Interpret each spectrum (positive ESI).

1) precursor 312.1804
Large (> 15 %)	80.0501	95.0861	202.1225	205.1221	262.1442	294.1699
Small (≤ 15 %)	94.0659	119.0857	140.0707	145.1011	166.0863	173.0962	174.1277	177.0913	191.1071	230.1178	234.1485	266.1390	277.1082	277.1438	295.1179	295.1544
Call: The ion is C16H26NO5+. This ion alone may not settle the call. Estimated probability 0.94. RT 384 s.

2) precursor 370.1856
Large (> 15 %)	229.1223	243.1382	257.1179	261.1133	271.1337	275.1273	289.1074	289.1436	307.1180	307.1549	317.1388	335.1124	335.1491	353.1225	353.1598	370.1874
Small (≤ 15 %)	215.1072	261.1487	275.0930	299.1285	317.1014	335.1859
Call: Fragment formulas: 353.1598 C18H25O7+, 335.1491 C18H23O6+. Likely formula C18H24O7 ([M+NH4]+, ion C18H28NO7+). Estimated probability 0.98. RT 385 s.

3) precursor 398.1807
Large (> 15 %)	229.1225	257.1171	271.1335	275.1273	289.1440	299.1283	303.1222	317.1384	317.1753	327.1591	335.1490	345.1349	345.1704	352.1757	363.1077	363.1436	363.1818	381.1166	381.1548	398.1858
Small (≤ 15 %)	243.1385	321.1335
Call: Assigned ions: 381.1548 C19H25O8+, 363.1436 C19H23O7+. The ion is C19H28NO8+. Estimated probability 1.00. RT 387 s.

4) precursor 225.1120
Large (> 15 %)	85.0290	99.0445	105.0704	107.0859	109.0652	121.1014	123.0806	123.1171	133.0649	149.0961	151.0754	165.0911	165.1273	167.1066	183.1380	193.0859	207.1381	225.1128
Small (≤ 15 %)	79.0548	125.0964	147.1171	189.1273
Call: Main product ions: 165.0911 C10H13O2+, 133.0649 C9H9O+, 99.0445 C5H7O2+. The ion is C12H17O4+. Estimated probability 1.00. RT 390 s.

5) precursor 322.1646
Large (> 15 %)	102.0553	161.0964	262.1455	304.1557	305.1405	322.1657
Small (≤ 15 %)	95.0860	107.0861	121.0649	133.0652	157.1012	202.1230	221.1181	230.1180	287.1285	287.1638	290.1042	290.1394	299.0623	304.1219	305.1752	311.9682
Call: Peaks explained: 161.0964 C11H13O+, 102.0553 C4H8NO2+. The ion is C17H24NO5+. Estimated probability 0.98. RT 391 s.

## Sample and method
Source given for the study: environmental samples
Acquired on: Q Exactive
Preparation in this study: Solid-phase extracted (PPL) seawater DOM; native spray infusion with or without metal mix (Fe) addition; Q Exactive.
Setting: California Current Ecosystem surface seawater
Material: surface seawater DOM (PPL extract)
Method: native electrospray, Q Exactive
Treatment: no metal added
Project: CCE 2017 Functional Metabolomics II (Native Spray - Metal Addition)
